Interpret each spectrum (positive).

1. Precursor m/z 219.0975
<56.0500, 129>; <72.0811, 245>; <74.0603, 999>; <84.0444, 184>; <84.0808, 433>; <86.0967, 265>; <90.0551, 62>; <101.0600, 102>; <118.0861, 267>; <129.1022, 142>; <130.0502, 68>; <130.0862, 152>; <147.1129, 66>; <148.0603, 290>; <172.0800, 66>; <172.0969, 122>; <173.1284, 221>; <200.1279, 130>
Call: C8H15N2O5+; most likely C8H14N2O5 as [M+H]+. No structure assigned. RT 0.4 min.
Annotated peaks: 148.0603 = C5H10NO4+ (C3H5NO lost); 147.1129 = C6H15N2O2+ (C2O3 lost); 130.0862 = C6H12NO2+ (C2H3NO3 lost); 130.0502 = C5H8NO3+ (C3H7NO2 lost); 129.1022 = C6H13N2O+ (C2H2O4 lost); 118.0861 = C5H12NO2+ (C3H3NO3 lost); 101.0600 = C5H9O2+ (C3H6N2O3 lost); 90.0551 = C3H8NO2+ (C5H7NO3 lost); 86.0967 = C5H12N+ (C3H3NO5 lost); 84.0808 = C5H10N+ (C3H5NO5 lost); 84.0444 = C4H6NO+ (C4H9NO4 lost); 74.0603 = C3H8NO+ (C5H7NO4 lost); 72.0811 = C4H10N+ (C4H5NO5 lost); 56.0500 = C3H6N+ (C5H9NO5 lost)

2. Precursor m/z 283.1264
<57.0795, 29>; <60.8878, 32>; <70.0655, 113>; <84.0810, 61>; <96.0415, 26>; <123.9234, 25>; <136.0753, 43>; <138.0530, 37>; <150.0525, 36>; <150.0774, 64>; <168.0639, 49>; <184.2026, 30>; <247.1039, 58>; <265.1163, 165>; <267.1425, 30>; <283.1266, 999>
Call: The ion is C11H20N2NaO5+. This ion alone may not settle the call. RT 0.4 min.
Annotated peaks: 283.1266 = C11H20N2NaO5+ precursor; 265.1163 = C11H18N2NaO4+ (H2O lost); 168.0639 = C6H11NNaO3+ (C5H9NO2 lost); 150.0525 = C6H9NNaO2+ (C5H11NO3 lost); 138.0530 = C5H9NNaO2+ (C6H11NO3 lost); 136.0753 = C8H10NO+ (C3H10NNaO4 lost); 96.0415 = C3H7NNaO+ (C8H13NO4 lost); 84.0810 = C5H10N+ (C6H10NNaO5 lost); 70.0655 = C4H8N+

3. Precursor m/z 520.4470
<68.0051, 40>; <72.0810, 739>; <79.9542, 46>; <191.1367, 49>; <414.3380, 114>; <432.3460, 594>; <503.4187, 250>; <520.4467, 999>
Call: C31H58N3O3+; most likely C31H57N3O3 as [M+H]+. No structure assigned. RT 3.7 min.
Structure candidates for C31H57N3O3 [M+H]+, most likely first: 0.13 CC(CCC(=O)NCCCNCCCCN)C1CCC2C3CC(O)C4CC(O)CCC4(C)C3CCC12C (in silico); 0.06 CC(CCC(=O)NCCCCNCCCN)C1CCC2C3CCC4CC(O)CCC4(C)C3CC(O)C12C (in silico); 0.03 CC(CCC(=O)NCCCNCCCCN)C1CCC2C3C(O)CC4CC(O)CCC4(C)C3CCC12C (in silico); 0.78 not listed
Annotated peaks: 520.4467 = C31H58N3O3+ precursor; 503.4187 = C31H55N2O3+ (NH3 lost); 432.3460 = C27H46NO3+ (C4H12N2 lost); 72.0810 = C4H10N+

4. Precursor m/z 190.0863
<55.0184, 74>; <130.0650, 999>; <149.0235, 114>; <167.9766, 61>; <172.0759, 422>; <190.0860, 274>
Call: C11H12NO2+; most likely C11H11NO2 as [M+H]+. No structure assigned. RT 3.8 min.
Structure candidates for C11H11NO2 [M+H]+, most likely first: 0.38 Indole-3-propionic acid, O=C(O)CCc1c[nH]c2ccccc12; 0.62 not listed
Annotated peaks: 190.0860 = C11H12NO2+ precursor; 172.0759 = C11H10NO+ (H2O lost); 130.0650 = C9H8N+ (C2H4O2 lost); 55.0184 = C3H3O+ (C8H9NO lost)

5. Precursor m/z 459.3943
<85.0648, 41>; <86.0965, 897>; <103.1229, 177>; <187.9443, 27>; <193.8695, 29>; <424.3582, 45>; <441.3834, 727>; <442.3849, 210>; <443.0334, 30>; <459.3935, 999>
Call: The ion is C29H51N2O2+. Class: Steroids and steroid derivatives. RT 4.2 min.
Annotated peaks: 459.3935 = C29H51N2O2+ precursor; 441.3834 = C29H49N2O+ (H2O lost); 424.3582 = C29H46NO+ (H2O + NH3 lost); 103.1229 = C5H15N2+; 86.0965 = C5H12N+; 85.0648 = C5H9O+

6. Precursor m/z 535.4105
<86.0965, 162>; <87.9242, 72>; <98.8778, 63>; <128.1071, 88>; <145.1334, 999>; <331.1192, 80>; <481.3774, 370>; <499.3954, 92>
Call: C31H55N2O5+; most likely C31H54N2O5 as [M+H]+. No structure assigned. RT 4.6 min.
Structure candidates for C31H54N2O5 [M+H]+, most likely first: 0.20 CC(=O)NCCCCCNC(=O)CCC(C)C1CCC2C3C(O)C(O)C4CC(O)CCC4(C)C3CCC12C (in silico); 0.80 not listed
Annotated peaks: 481.3774 = C31H49N2O2+ (3 H2O lost); 145.1334 = C7H17N2O+; 128.1071 = C7H14NO+; 86.0965 = C5H12N+

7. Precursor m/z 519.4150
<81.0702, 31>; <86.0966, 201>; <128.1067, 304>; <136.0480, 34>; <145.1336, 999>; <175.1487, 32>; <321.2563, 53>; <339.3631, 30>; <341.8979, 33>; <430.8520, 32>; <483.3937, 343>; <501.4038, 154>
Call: C31H55N2O4+; most likely C31H54N2O4 as [M+H]+. No structure assigned. RT 4.7 min.
Structure candidates for C31H54N2O4 [M+H]+, most likely first: 0.20 CC(=O)NCCCCCNC(=O)CCC(C)C1CCC2C3CCC4CC(O)CCC4(C)C3CC(O)C12C (in silico); 0.04 CC(=O)NCCCCCNC(=O)CCC(C)C1CCC2C3CC(O)C4CC(O)CCC4(C)C3CCC12C (in silico); 0.76 not listed
Annotated peaks: 501.4038 = C31H53N2O3+ (H2O lost); 483.3937 = C31H51N2O2+ (2 H2O lost); 145.1336 = C7H17N2O+; 128.1067 = C7H14NO+; 86.0966 = C5H12N+

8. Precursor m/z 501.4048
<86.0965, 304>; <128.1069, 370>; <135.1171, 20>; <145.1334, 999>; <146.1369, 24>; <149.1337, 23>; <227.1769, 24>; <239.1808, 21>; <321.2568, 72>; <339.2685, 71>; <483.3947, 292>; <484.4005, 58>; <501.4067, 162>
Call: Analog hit: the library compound | CC(=O)NCCCCCNC1CCC2(C)C(C1)CC(O)C1C2CCC2(C)C(C(C)CCC(=O)O)CCC12 | [M+H]+ | delta -18.0106 | -H2O. Ion formula C31H53N2O3+. The scaffold is a hypothesis. May be an in-source fragment of scan 7. RT 4.7 min.
Annotated peaks: 501.4067 = C31H53N2O3+ precursor; 483.3947 = C31H51N2O2+ (H2O lost); 339.2685 = C24H35O+ (C7H18N2O2 lost); 145.1334 = C7H17N2O+; 135.1171 = C10H15+; 128.1069 = C7H14NO+; 86.0965 = C5H12N+

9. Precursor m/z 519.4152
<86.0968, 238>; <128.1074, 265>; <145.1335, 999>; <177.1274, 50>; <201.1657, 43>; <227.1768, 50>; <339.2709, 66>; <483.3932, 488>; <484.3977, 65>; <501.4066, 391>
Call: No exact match. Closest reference: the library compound, CC(CCC(=O)N1CCNCC1)C1CCC2C3C(O)CC4CC(O)CCC4(C)C3CCC12C ([M+H]+ 461.3738), shifted by +58.0419 (+C3H6O). Formula C31H54N2O4, [M+H]+. The scaffold is a hypothesis. RT 5.2 min.
Annotated peaks: 501.4066 = C31H53N2O3+ (H2O lost); 483.3932 = C31H51N2O2+ (2 H2O lost); 177.1274 = C12H17O+; 145.1335 = C7H17N2O+; 128.1074 = C7H14NO+

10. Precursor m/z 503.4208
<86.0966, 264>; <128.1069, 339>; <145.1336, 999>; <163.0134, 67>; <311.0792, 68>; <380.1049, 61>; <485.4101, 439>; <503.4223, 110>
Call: C31H55N2O3+; most likely C31H54N2O3 as [M+H]+. No structure assigned. Class: Steroids and steroid derivatives. RT 6.0 min.
Structure candidates for C31H54N2O3 [M+H]+, most likely first: 0.20 CC(=O)NCCCCCNC(=O)CCC(C)C1CCC2C3CCC4CC(O)CCC4(C)C3CCC12C (in silico); 0.80 not listed
Annotated peaks: 503.4223 = C31H55N2O3+ precursor; 485.4101 = C31H53N2O2+ (H2O lost); 145.1336 = C7H17N2O+; 128.1069 = C7H14NO+; 86.0966 = C5H12N+

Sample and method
Sample origin: Rattus
MS platform: Q Exactive
Preparation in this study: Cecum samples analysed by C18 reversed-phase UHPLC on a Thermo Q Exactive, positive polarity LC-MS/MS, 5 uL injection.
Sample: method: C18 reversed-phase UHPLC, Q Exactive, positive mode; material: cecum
Data set: SEED - Rat Cecum
Tags: SEED, CMI, rat, cecum
Repository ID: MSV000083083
